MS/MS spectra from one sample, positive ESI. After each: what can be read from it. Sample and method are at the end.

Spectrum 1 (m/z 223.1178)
73.0287 100 C3H5O2+
89.0597 50 C4H9O2+
107.0704 3
132.9591 3
133.0859 17 C6H13O3+ loss of C3H6O3
137.9642 3
151.0966 3
155.9748 19
156.9825 7
174.9931 4
177.9565 13
195.1225 9 C8H19O5+ loss of CO
200.9724 17
Interpretation: Ion C9H19O6+, likely [M+H]+ of C9H18O6; structure open. Observed at 0.1 min.
Structure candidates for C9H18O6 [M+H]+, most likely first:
  2-[2-[2-(2-hydroxyethoxy)ethoxy]ethoxy]ethyl formate, O=COCCOCCOCCOCCO (0.62)
  other (0.38)

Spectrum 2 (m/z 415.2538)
73.0287 13
87.0441 9 C4H7O2+
89.0597 100 C4H9O2+
133.0860 54 C6H13O3+
177.1118 13 C8H17O4+
283.1745 2 C12H27O7+
371.2278 3 C16H35O9+ loss of C2H4O
Interpretation: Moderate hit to Nonaethylene glycol, OCCOCCOCCOCCOCCOCCOCCOCCOCCO; C18H38O10 as [M+H]+. The formula is firmer than the structure. Belongs to Organooxygen compounds. Observed at 0.1 min.

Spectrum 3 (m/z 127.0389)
56.9652 3
67.9351 2
69.0337 4 C4H5O+ loss of C2H2O2
81.0336 36 C5H5O+ loss of CH2O2
84.9598 37
102.9702 9
109.0284 100 C6H5O2+ loss of H2O
110.0316 4
120.9807 4
127.0389 14 C6H7O3+ (precursor)
Interpretation: Ion formula C6H7O3+; adduct and structure open. Observed at 0.1 min.

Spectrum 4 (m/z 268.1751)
73.0287 100 C3H5O2+
74.0320 5
87.0442 3
89.0598 70 C4H9O2+
90.0630 5
133.0860 32 C6H13O3+
134.0893 5
177.1124 4 C8H17O4+ loss of C3H9NO2
195.1223 13 C8H19O5+ loss of C3H7NO
239.1488 7 C10H23O6+ loss of CH3N
Interpretation: Ion C11H26NO6+, likely [M+NH4]+ of C11H22O6; structure open. Observed at 0.1 min.
Structure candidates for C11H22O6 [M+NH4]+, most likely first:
  CCOCCOCCOCCOCCOC=O (in silico) (0.10)
  3-[2-[2-[2-(2-hydroxyethoxy)ethoxy]ethoxy]ethoxy]propanal, O=CCCOCCOCCOCCOCCO (0.09)
  2-[2-[2-[2-(oxiran-2-ylmethoxy)ethoxy]ethoxy]ethoxy]ethanol, OCCOCCOCCOCCOCC1CO1 (0.04)
  other (0.77)

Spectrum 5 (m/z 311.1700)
73.0286 90 C3H5O2+
87.0440 5 C4H7O2+
89.0598 100 C4H9O2+
107.0704 4
133.0859 48 C6H13O3+
177.1118 7 C8H17O4+
239.1487 12 C10H23O6+ loss of C3H4O2
283.1748 7 C12H27O7+ loss of CO
288.9274 4
Interpretation: Ion C13H27O8+, likely [M+H]+ of C13H26O8; structure open. Observed at 0.1 min.
Structure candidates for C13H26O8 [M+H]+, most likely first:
  O=COCCOCCOCCOCCOCCOCCO (0.58)
  O=C(O)CCOCCOCCOCCOCCOCCO (0.03)
  other (0.39)

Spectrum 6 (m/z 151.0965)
56.0500 7
57.0340 6 C3H5O+ loss of C3H10O3
74.9312 6
86.0602 15
89.0598 100 C4H9O2+ loss of C2H6O2
92.9004 5
99.0032 10
100.0242 9
104.0706 12
105.0034 5
105.0701 5
118.0350 4
122.0193 24
122.0811 6
128.0191 20
132.0036 5
132.0656 25
151.0975 3 C6H15O4+ (precursor)
Interpretation: Ion C6H15O4+, likely [M+H]+ of C6H14O4; structure open. Observed at 0.1 min.
Structure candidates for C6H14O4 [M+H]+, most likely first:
  Triethylene glycol, OCCOCCOCCO (0.56)
  other (0.44)

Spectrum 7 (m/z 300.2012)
87.0443 8 C4H7O2+
89.0598 100 C4H9O2+ from *CCOCCO
107.0707 3
133.0859 55 C6H13O3+ from *CCOCCOCCO
177.1122 17
195.1231 3
239.1517 3
283.1745 38 C12H27O7+ loss of NH3
Interpretation: Best structure, with high confidence: Hexaethylene glycol, OCCOCCOCCOCCOCCOCCO (C12H26O7, [M+NH4]+). Class: Organooxygen compounds. Observed at 0.1 min.
Structure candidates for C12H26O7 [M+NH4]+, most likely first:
  Hexaethylene glycol, OCCOCCOCCOCCOCCOCCO (0.95)
  other (0.05)

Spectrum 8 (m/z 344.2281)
87.0442 6 C4H7O2+
89.0598 100 C4H9O2+ from *CCOCCO
133.0859 64 C6H13O3+ from *CCOCCOCCO
177.1126 12 C8H17O4+ from *CCOCCOCCOCCO
327.2010 27 C14H31O8+ loss of NH3
Interpretation: Best structure, with high confidence: heptaethylene glycol, OCCOCCOCCOCCOCCOCCOCCO (C14H30O8, [M+NH4]+). Observed at 0.1 min.
Structure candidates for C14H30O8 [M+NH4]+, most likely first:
  heptaethylene glycol, OCCOCCOCCOCCOCCOCCOCCO (0.96)
  other (0.04)

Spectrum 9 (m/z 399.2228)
57.0706 2
71.0860 4
73.0287 100 C3H5O2+
87.0445 3
89.0598 86 C4H9O2+
111.0445 4
129.0552 3
133.0858 46 C6H13O3+
147.0656 2
177.1119 14 C8H17O4+
327.2039 3
Interpretation: Ion C17H35O10+, likely [M+H]+ of C17H34O10; structure open. Observed at 0.1 min.
Structure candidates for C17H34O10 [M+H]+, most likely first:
  O=COCCOCCOCCOCCOCCOCCOCCOCCO (in silico) (0.17)
  O=C(O)CCOCCOCCOCCOCCOCCOCCOCCO (0.15)
  other (0.68)

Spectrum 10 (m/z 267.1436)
73.0287 95 C3H5O2+
89.0598 100 C4H9O2+
133.0860 43 C6H13O3+
151.0966 5 C6H15O4+
177.1123 4 C8H17O4+ loss of C3H6O3
195.1228 6 C8H19O5+ loss of C3H4O2
239.1493 13 C10H23O6+ loss of CO
Interpretation: Ion C11H23O7+, likely [M+H]+ of C11H22O7; structure open. Class: Carboxylic acids and derivatives. Observed at 0.1 min.
Structure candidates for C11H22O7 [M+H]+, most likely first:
  O=COCCOCCOCCOCCOCCO (in silico) (0.22)
  other (0.78)

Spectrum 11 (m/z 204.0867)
60.0448 100 C2H6NO+
73.0287 30 C3H5O2+
84.0445 18 C4H6NO+
84.9599 14
96.0443 38 C5H6NO+
97.0283 24 C5H5O2+
114.0551 50 C5H8NO2+ loss of C3H6O3
126.0549 30 C6H8NO2+ loss of C2H6O3
128.9507 21
138.0553 15 C7H8NO2+ loss of CH6O3
139.9822 18
146.9616 22
158.0813 13 C7H12NO3+ loss of CH2O2
163.9406 41
168.0657 14 C8H10NO3+ loss of 2 H2O
181.9506 23
186.0761 14 C8H12NO4+ loss of H2O
204.0869 76 C8H14NO5+ (precursor)
Interpretation: Ion formula C8H14NO5+; adduct and structure open. Observed at 0.2 min.
Structure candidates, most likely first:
  CC(=O)NC1C(O)C(O)OC(CO)C1O as [M+H-H2O]+ (0.07)
  CC(=O)NC1C(O)C2COC(O2)C1O as [M+H]+ (0.06)
  other (0.87)

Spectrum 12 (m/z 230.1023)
57.0340 3 C3H5O+
69.0339 4 C4H5O+
84.9596 10
98.0600 13 C5H8NO+
103.8815 2
104.0706 16 C4H10NO2+
126.0545 8 C6H8NO2+
128.0703 3 C6H10NO2+
132.0656 4 C5H10NO3+ loss of C5H6O2
144.0656 3 C6H10NO3+ loss of C4H6O2
182.0812 2 C9H12NO3+ loss of CH4O2
184.0978 8
192.9107 8
200.0921 8 C9H14NO4+ loss of CH2O
202.1070 15 C9H16NO4+ loss of CO
210.9207 3
212.0917 27 C10H14NO4+ loss of H2O
230.1025 100 C10H16NO5+ (precursor)
Interpretation: Best ion formula, uncertain: C10H16NO5+. Observed at 0.2 min.

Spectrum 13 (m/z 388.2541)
63.8999 2
87.0441 3
89.0598 100 C4H9O2+ from *CCOCCO
105.8758 2
133.0860 71 C6H13O3+ from *CCOCCOCCO
177.1122 18 C8H17O4+ from *CCOCCOCCOCCO
243.9494 2
255.9583 3
328.3287 2
371.2282 23 C16H35O9+ loss of NH3
Interpretation: Best structure, with high confidence: Octaethylene glycol, OCCOCCOCCOCCOCCOCCOCCOCCO (C16H34O9, [M+NH4]+). Class: Organooxygen compounds. Observed at 0.2 min.
Structure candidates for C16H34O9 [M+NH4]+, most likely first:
  Octaethylene glycol, OCCOCCOCCOCCOCCOCCOCCOCCO (0.90)
  other (0.10)

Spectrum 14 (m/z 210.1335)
59.0496 6 C3H7O+
73.0288 9 C3H5O2+
80.9481 20
84.9598 28
87.0441 100 C4H7O2+
89.0599 11 C4H9O2+
103.0389 6 C4H7O3+
107.0703 5 C4H11O3+
120.9811 3
131.0703 5 C6H11O3+ loss of C2H9NO2
135.0954 3
151.0396 4
168.0771 5
175.0964 30 C8H15O4+ loss of H2O + NH3
182.9965 5
186.9657 6
193.1049 3
201.0067 12
Interpretation: Ion C8H20NO5+, likely [M+NH4]+ of C8H16O5; structure open. Observed at 0.2 min.
Structure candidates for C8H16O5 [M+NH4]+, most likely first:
  2-[2-[2-(2-hydroxyethoxy)ethoxy]ethoxy]acetaldehyde, O=CCOCCOCCOCCO (0.09)
  2-(2-hydroxyethoxy)ethyl 4-hydroxybutanoate, O=C(CCCO)OCCOCCO (0.09)
  other (0.82)

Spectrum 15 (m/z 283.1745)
73.0288 5
80.9481 4
87.0442 5 C4H7O2+
89.0597 100 C4H9O2+ from *CCOCCO
133.0859 45 C6H13O3+ from *CCOCCOCCO
177.1121 9 C8H17O4+ from *CCOCCOCCOCCO
236.9588 3
239.1495 8 C10H23O6+ loss of C2H4O
283.1758 6 C12H27O7+ (precursor)
Interpretation: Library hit: Hexaethylene glycol; C12H26O7; [M+H]+; OCCOCCOCCOCCOCCOCCO. Stereochemistry is not determined. Observed at 0.2 min.

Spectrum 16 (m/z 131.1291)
60.0560 35
70.0654 14
72.0810 100 C4H10N+ from *CCCCN
86.0966 6
90.0550 29
97.0760 7
112.0869 4
114.1026 31 C5H12N3+ loss of NH3
131.1290 19 C5H15N4+ (precursor)
Interpretation: Agmatine, C5H14N4, [M+H]+, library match (level 2). SMILES N=C(N)NCCCCN. (Organic nitrogen compounds > Organonitrogen compounds). Observed at 0.2 min.

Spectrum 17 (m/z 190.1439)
59.0497 2 C3H7O+
60.0812 23 C3H10N+
61.0289 2 C2H5O2+
62.9822 2
71.0494 7 C4H7O+
80.9479 15
89.0597 4 C4H9O2+
99.0441 11 C5H7O2+ loss of C4H13NO
101.0597 4 C5H9O2+ loss of C4H11NO
103.0388 2 C4H7O3+ loss of C5H13N
113.0596 7 C6H9O2+ loss of C3H11NO
131.0703 23 C6H11O3+ loss of C3H9N
132.9870 4
142.0862 2 C7H12NO2+ loss of C2H8O
143.0192 2
162.0613 2
172.0969 2
190.1437 100 C9H20NO3+ (precursor)
Interpretation: Ion formula C9H20NO3+; adduct and structure open. Observed at 0.3 min.
Structure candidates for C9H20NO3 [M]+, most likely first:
  COC(=O)CCC(O)C[N+](C)(C)C (in silico) (0.09)
  COC(=O)CC(O)CC[N+](C)(C)C (in silico) (0.06)
  other (0.85)

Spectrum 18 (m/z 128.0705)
55.0547 6 C4H7+ loss of C2H3NO2
81.0336 14 C5H5O+ loss of CH5NO
82.0653 100 C5H8N+ loss of CH2O2
83.0605 8
83.0682 3
84.0808 6 C5H10N+ loss of CO2
86.0601 4 C4H8NO+ loss of C2H2O
100.0757 4
109.0285 34
110.0317 6
128.0707 58 C6H10NO2+ (precursor)
Interpretation: Ion formula C6H10NO2+; adduct and structure open. Observed at 0.3 min.

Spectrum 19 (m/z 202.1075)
62.0605 7 C2H8NO+
70.0654 7 C4H8N+
71.0495 2 C4H7O+
71.0607 3
72.0811 3 C4H10N+
80.9480 5
82.9450 1
84.0445 1 C4H6NO+
85.0648 1 C5H9O+
86.0965 4 C5H12N+
98.0601 1 C5H8NO+
102.0913 21 C5H12NO+
145.0499 1 C6H9O4+ loss of C3H7N
158.0813 25 C7H12NO3+ loss of C2H4O
168.0354 2
184.0968 8 C9H14NO3+ loss of H2O
186.0458 3
202.1071 100 C9H16NO4+ (precursor)
Interpretation: Best ion formula, uncertain: C9H16NO4+. Observed at 0.4 min.

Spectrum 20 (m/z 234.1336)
56.0499 20 C3H6N+
57.0339 5 C3H5O+
74.0602 2
84.0809 6 C5H10N+
84.9597 2
86.0600 3
86.0965 12 C5H12N+
88.0393 6 C3H6NO2+
104.0706 100 C4H10NO2+
130.0863 13 C6H12NO2+
132.0655 3
174.0762 5 C7H12NO4+ loss of C3H8O
176.0659 8
184.1331 2
188.1281 70 C9H18NO3+ loss of CH2O2
189.1319 4
216.1232 6 C10H18NO4+ loss of H2O
234.1333 45 C10H20NO5+ (precursor)
Interpretation: Ion C10H20NO5+, likely [M+H]+ of C10H19NO5; structure open. Class: Carboxylic acids and derivatives. Observed at 0.4 min.
Structure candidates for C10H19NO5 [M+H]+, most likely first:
  CC(C)CC(NC(C(=O)O)C(C)O)C(=O)O (0.48)
  other (0.52)

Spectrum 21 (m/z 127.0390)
56.9652 2
69.0338 3
81.0336 35 C5H5O+ loss of CH2O2
82.0652 22
84.9597 26
100.0756 4
102.9702 6
109.0284 100 C6H5O2+ loss of H2O
110.0235 6
110.0316 4
120.9807 3
127.0389 13 C6H7O3+ (precursor)
Interpretation: Ion formula C6H7O3+; adduct and structure open. Observed at 0.4 min.

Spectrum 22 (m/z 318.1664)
72.0810 53 C4H10N+
84.0445 7 C4H6NO+
86.0965 100 C5H12N+
102.0549 6 C4H8NO2+
130.0499 4
143.1178 13 C7H15N2O+
148.0603 8 C5H10NO4+
157.1336 11 C8H17N2O+
171.1490 20 C9H19N2O+
185.1648 29 C10H21N2O+
197.1285 13 C10H17N2O2+
199.1439 7 C10H19N2O2+
201.1236 5 C9H17N2O3+
205.0821 5 C7H13N2O5+
213.1597 10 C11H21N2O2+
214.1438 13 C11H20NO3+
215.1384 6 C10H19N2O3+
225.1234 6 C11H17N2O3+ loss of C2H7NO3
Interpretation: Ion C13H24N3O6+, likely [M+H]+ of C13H23N3O6; structure open. Observed at 0.5 min.
Structure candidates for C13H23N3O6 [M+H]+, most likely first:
  Ala-Val-Glu, CC(N)C(=O)NC(C(=O)NC(CCC(=O)O)C(=O)O)C(C)C (0.09)
  Val-Ala-Glu, CC(NC(=O)C(N)C(C)C)C(=O)NC(CCC(=O)O)C(=O)O (0.07)
  Gly-Ile-Glu, CCC(C)C(NC(=O)CN)C(=O)NC(CCC(=O)O)C(=O)O (0.03)
  other (0.81)

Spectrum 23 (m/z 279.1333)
70.0653 20 C4H8N+ pyrrolinium (proline/pyrrolidine immonium)
80.9479 4
86.0965 2 C5H12N+
91.0542 4 C7H7+ benzyl/tropylium
104.0705 4
114.0547 5 C5H8NO2+ from *N1CCCC1C(=O)O
116.0705 100 C5H10NO2+ from *N1CCCC1C(=O)O
117.0740 3
119.0490 5 C8H7O+
122.0809 2
134.0811 5
136.0756 93 C8H10NO+ tyrosine immonium
137.0793 4
147.0442 3 C9H7O2+
149.0232 2 C8H5O3+
262.1063 4 C14H16NO4+ loss of NH3
279.1331 15 C14H19N2O4+ (precursor)
Interpretation: Level 2: tyrosyl-proline | C14H18N2O4 | [M+H]+ | NC(Cc1ccc(O)cc1)C(=O)N1CCCC1C(=O)O. Observed at 0.5 min.

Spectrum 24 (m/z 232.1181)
56.0499 25 C3H6N+
74.0602 19 C3H8NO+
85.0284 22 C4H5O2+
86.0963 9 C5H12N+
99.0440 16 C5H7O2+
102.0548 42 C4H8NO2+
116.0705 22 C5H10NO2+
132.0654 20 C5H10NO3+
140.1068 13 C8H14NO+ loss of C2H4O4
142.0862 27 C7H12NO2+ loss of C3H6O3
172.0971 10 C8H14NO3+ loss of C2H4O2
173.0812 14 C8H13O4+ loss of C2H5NO
174.0760 25 C7H12NO4+ loss of C3H6O
186.1122 43 C9H16NO3+ loss of CH2O2
188.0919 9 C8H14NO4+ loss of C2H4O
200.0918 12 C9H14NO4+ loss of CH4O
214.1071 11 C10H16NO4+ loss of H2O
232.1167 100 C10H18NO5+ (precursor)
Interpretation: Ion C10H18NO5+, likely [M+H]+ of C10H17NO5; structure open. Class: Carboxylic acids and derivatives. Observed at 0.5 min.

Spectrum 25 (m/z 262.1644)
70.0655 7 C4H8N+
84.0445 6 C4H6NO+
86.0965 9 C5H12N+
87.0441 8 C4H7O2+
95.0853 6 C7H11+
104.0704 19 C4H10NO2+
122.0809 7 C4H12NO3+
126.0912 16 C7H12NO+
132.0655 44 C5H10NO3+
158.1175 6 C8H16NO2+
186.1123 26 C9H16NO3+ loss of C3H8O2
202.1070 24 C9H16NO4+ loss of C3H8O
212.0914 6
212.1279 12 C11H18NO3+ loss of CH6O2
230.1385 11 C11H20NO4+ loss of CH4O
244.1176 24
244.1542 42 C12H22NO4+ loss of H2O
262.1645 100 C12H24NO5+ (precursor)
Interpretation: Ion C12H24NO5+, likely [M+H]+ of C12H23NO5; structure open. Observed at 0.5 min.

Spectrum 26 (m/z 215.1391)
55.0547 4 C4H7+
56.0500 4
57.0339 3
70.0654 6 C4H8N+
72.0810 100 C4H10N+
73.0842 6
74.0602 17 C3H8NO+
80.9479 4
86.0601 4
86.0965 10 C5H12N+
104.0707 7 C4H10NO2+
116.0705 35 C5H10NO2+ loss of C5H9NO
117.0740 15
118.0862 3 C5H12NO2+ loss of C5H7NO
132.0655 11
158.0813 4
172.1332 3
200.0915 4
Interpretation: Formula C10H18N2O3, ion [M+H]+. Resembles Valylproline (CC(C)C(N)C(=O)N1CCCC1C(=O)O) but not peak for peak; possibly an isomer. Belongs to Carboxylic acids and derivatives. Observed at 0.5 min.

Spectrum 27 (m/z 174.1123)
56.0499 6 C3H6N+
57.0339 11 C3H5O+
58.0655 6 C3H8N+
70.0654 12 C4H8N+
86.0600 15 C4H8NO+ loss of C4H8O2
87.0440 40 C4H7O2+ loss of C4H9NO
92.8998 10
96.0444 5 C5H6NO+ loss of C3H10O2
100.0755 6 C5H10NO+ loss of C3H6O2
114.0549 65 C5H8NO2+ loss of C3H8O
116.0705 100 C5H10NO2+ loss of C3H6O
128.0707 7 C6H10NO2+ loss of C2H6O
133.9269 13
142.0320 6
146.0810 13 C6H12NO3+ loss of C2H4
150.0143 6
151.9381 38
174.1124 50 C8H16NO3+ (precursor)
Interpretation: Ion C8H16NO3+, likely [M+H]+ of C8H15NO3; structure open. Observed at 0.6 min.
Structure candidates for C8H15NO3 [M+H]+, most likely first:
  CC(=O)CC(C)NC(C)C(=O)O (0.22)
  1-(1-hydroxypropyl)pyrrolidine-2-carboxylic acid, CCC(O)N1CCCC1C(=O)O (0.12)
  other (0.66)

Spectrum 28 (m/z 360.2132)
70.0655 4
72.0810 43 C4H10N+
84.0445 4
84.0806 2
86.0964 100 C5H12N+
87.0997 2
102.0912 2
129.1022 4 C6H13N2O+
148.0604 13 C5H10NO4+
185.1647 57 C10H21N2O+
186.1674 4
199.1804 6 C11H23N2O+
213.1596 23 C11H21N2O2+
247.1285 4
261.1446 8 C11H21N2O5+ loss of C5H9NO
Interpretation: Ion C16H30N3O6+, likely [M+H]+ of C16H29N3O6; structure open. Observed at 0.6 min.
Structure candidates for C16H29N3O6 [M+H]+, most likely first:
  Ile-Val-Glu, CCC(C)C(N)C(=O)NC(C(=O)NC(CCC(=O)O)C(=O)O)C(C)C (0.48)
  Leu-Val-Glu, CC(C)CC(N)C(=O)NC(C(=O)NC(CCC(=O)O)C(=O)O)C(C)C (0.06)
  Val-Ile-Glu, CCC(C)C(NC(=O)C(N)C(C)C)C(=O)NC(CCC(=O)O)C(=O)O (0.04)
  other (0.42)

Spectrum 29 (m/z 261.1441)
70.0653 8 C4H8N+
84.0445 81 C4H6NO+
84.9597 9
86.0965 100 C5H12N+
97.0646 7 C6H9O+
102.0549 23 C4H8NO2+
104.0705 3
108.0804 3
129.0658 10 C5H9N2O2+
132.0651 7 C5H10NO3+
132.1018 96 C6H14NO2+
141.0656 9 C6H9N2O2+
158.1177 11 C8H16NO2+
186.1122 6 C9H16NO3+ loss of C2H5NO2
197.1283 94 C10H17N2O2+ loss of CH2O2 + H2O
225.1237 8 C11H17N2O3+ loss of 2 H2O
237.9083 8
243.1336 79 C11H19N2O4+ loss of H2O
Interpretation: Ion C11H21N2O5+, likely [M+H]+ of C11H20N2O5; structure open. Class: Carboxylic acids and derivatives. Observed at 0.7 min.
Structure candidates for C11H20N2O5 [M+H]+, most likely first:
  glutamylisoleucine, CCC(C)C(NC(=O)C(N)CCC(=O)O)C(=O)O (0.43)
  Glu-Leu, CC(C)CC(NC(=O)C(N)CCC(=O)O)C(=O)O (0.03)
  gamma-Glu-Ile, CCC(C)C(NC(=O)CCC(N)C(=O)O)C(=O)O (0.03)
  other (0.51)

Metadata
Source given for the study: environmental samples
MS platform: Q Exactive
Preparation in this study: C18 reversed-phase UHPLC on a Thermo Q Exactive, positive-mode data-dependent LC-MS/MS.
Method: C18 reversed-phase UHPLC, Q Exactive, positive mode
Dataset: EMP 500 Metabolomics
